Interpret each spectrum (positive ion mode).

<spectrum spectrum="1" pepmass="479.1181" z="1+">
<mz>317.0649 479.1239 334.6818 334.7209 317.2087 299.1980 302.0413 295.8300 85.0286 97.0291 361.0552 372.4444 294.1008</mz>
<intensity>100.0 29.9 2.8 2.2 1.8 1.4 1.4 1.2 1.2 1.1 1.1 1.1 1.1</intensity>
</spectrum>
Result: Ion formula C22H23O12+; adduct and structure open. Class: Flavonoids. (p = 1.00). Elutes at 5.0 min.

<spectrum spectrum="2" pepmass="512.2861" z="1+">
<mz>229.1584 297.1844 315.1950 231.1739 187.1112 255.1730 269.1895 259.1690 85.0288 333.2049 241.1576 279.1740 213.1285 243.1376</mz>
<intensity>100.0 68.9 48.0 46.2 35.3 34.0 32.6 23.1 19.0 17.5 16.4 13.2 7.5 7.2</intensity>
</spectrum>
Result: Peaks explained: 315.1950 C20H27O3+, 269.1895 C19H25O+, 259.1690 C17H23O2+, 231.1739 C16H23O+, 229.1584 C16H21O+, 187.1112 C13H15O+. Ion C26H42NO9+, likely [M+NH4]+ of C26H38O9; structure open. (p = 0.98). Elutes at 5.9 min.

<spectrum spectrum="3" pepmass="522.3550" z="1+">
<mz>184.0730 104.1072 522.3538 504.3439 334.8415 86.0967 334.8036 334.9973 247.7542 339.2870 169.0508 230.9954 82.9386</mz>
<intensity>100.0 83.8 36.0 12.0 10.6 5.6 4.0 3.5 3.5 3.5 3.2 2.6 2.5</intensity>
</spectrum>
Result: Main product ions: 504.3439 C26H51NO6P+, 184.0730 C5H15NO4P+, 104.1072 C5H14NO+, 86.0967 C5H12N+. lysophosphatidylcholine; LPC 18:1; C26H52NO7P; [M+H]+. Elutes at 7.1 min.

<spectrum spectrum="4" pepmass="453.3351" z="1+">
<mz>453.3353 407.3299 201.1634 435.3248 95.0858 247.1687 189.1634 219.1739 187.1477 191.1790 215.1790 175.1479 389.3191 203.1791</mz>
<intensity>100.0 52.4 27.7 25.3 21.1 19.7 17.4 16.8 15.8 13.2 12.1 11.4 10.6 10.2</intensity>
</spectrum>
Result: Fragments: 435.3248 C30H43O2+, 407.3299 C29H43O+, 201.1634 C15H21+. Ion formula C30H45O3+; adduct and structure open. Class: Prenol lipids. (p = 1.00). Elutes at 7.3 min.

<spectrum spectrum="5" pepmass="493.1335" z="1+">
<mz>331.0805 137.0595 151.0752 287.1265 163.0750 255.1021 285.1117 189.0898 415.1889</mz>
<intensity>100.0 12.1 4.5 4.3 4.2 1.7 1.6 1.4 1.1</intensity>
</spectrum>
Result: Assigned ions: 331.0805 C17H15O7+, 137.0595 C8H9O2+. Ion formula C23H25O12+; adduct and structure open. Class: Flavonoids. (p = 0.94). Elutes at 5.0 min.

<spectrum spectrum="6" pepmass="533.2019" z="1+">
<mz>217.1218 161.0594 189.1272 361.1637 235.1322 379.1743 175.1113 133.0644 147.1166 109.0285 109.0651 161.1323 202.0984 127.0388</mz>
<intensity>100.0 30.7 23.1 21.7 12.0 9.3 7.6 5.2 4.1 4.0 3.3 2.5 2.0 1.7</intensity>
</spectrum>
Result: Fragments: 379.1743 C20H27O7+, 361.1637 C20H25O6+, 235.1322 C14H19O3+, 217.1218 C14H17O2+, 189.1272 C13H17O+, 161.0594 C10H9O2+. Ion formula C27H33O11+; adduct and structure open. (p = 0.95). Elutes at 6.0 min.

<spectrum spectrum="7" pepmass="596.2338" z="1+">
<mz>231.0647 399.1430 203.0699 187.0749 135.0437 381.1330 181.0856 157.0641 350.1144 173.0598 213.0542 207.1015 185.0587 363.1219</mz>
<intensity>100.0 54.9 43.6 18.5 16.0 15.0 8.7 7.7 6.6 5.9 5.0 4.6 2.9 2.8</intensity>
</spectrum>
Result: Fragment formulas: 399.1430 C22H23O7+, 231.0647 C13H11O4+, 203.0699 C12H11O3+, 187.0749 C12H11O2+. Ion C28H38NO13+, likely [M+NH4]+ of C28H34O13; structure open. Class: Lignan glycosides. (p = 1.00). Elutes at 5.6 min.
Ranked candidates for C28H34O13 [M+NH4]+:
  Podorhizol beta-glucoside, COc1cc(C(OC2OC(CO)C(O)C(O)C2O)C2C(=O)OCC2Cc2ccc3c(c2)OCO3)cc(OC)c1OC (44%)
  COc1cc(C2c3cc4c(cc3CC(CO)C2C(=O)OC2OC(CO)C(O)C(O)C2O)OCO4)cc(OC)c1OC (5%)
  not listed (51%)

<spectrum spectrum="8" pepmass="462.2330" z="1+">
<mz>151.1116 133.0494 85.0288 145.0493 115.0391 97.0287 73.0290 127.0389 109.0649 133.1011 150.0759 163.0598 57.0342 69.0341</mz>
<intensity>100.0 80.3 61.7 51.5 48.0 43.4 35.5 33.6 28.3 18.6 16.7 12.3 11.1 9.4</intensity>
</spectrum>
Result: Fragments: 151.1116 C10H15O+, 133.0494 C5H9O4+, 85.0288 C4H5O2+. Ion C21H36NO10+, likely [M+NH4]+ of C21H32O10; structure open. (p = 1.00). Elutes at 5.2 min.
Ranked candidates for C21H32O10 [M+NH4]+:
  Cc1ccc(C(C)C)cc1OC1OC(COC2OCC(O)C(O)C2O)C(O)C(O)C1O (in silico) (5%)
  Cc1ccc(C(C)C)c(OC2OC(COC3OCC(O)C(O)C3O)C(O)C(O)C2O)c1 (in silico) (5%)
  not listed (90%)

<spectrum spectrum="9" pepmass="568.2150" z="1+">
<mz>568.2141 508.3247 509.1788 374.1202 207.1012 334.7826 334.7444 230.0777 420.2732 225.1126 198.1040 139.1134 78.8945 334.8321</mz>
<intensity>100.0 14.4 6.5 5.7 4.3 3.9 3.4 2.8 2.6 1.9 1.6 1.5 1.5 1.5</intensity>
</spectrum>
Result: Unknown. Elutes at 5.5 min.

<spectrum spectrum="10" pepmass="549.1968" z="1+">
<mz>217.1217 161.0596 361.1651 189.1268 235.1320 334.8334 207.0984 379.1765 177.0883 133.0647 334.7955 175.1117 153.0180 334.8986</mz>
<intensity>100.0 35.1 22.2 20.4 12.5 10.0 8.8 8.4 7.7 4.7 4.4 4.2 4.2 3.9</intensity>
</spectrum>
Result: Main product ions: 379.1765 C20H27O7+, 361.1651 C20H25O6+, 235.1320 C14H19O3+, 217.1217 C14H17O2+, 189.1268 C13H17O+, 161.0596 C10H9O2+. Ion formula C27H33O12+; adduct and structure open. (p = 0.91). Elutes at 5.8 min.

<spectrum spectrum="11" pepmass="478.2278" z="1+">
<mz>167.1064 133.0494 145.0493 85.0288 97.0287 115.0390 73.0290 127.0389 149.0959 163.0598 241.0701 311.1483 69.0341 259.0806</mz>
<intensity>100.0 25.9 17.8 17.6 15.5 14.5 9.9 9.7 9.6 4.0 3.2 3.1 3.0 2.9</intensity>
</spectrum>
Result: Fragment formulas: 167.1064 C10H15O2+, 145.0493 C6H9O4+, 133.0494 C5H9O4+, 115.0390 C5H7O3+, 97.0287 C5H5O2+, 85.0288 C4H5O2+. Ion C21H36NO11+, likely [M+NH4]+ of C21H32O11; structure open. (p = 1.00). Elutes at 5.0 min.
Ranked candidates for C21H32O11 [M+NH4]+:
  C=C(C)C1CC=C(C(=O)OC2OC(COC3OCC(O)C(O)C3O)C(O)C(O)C2O)CC1 (5%)
  CC1(C)C2CC=C(C(=O)OC3OC(COC4OCC(O)C(O)C4O)C(O)C(O)C3O)C1C2 (5%)
  not listed (90%)

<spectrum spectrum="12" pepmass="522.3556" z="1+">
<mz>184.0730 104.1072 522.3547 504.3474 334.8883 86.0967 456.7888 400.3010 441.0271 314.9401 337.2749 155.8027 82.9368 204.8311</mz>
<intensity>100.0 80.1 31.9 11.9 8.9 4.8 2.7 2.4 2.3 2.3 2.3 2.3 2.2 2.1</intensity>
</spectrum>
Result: Peaks explained: 504.3474 C26H51NO6P+, 184.0730 C5H15NO4P+, 104.1072 C5H14NO+, 86.0967 C5H12N+. Lipid: LPC 18:1 (C26H52NO7P, [M+H]+). Elutes at 6.7 min.

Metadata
Organism: Thuja occidentalis
Instrument: Orbitrap Fusion
Setting: botanical garden, adult live plants
Material: flower
Dataset: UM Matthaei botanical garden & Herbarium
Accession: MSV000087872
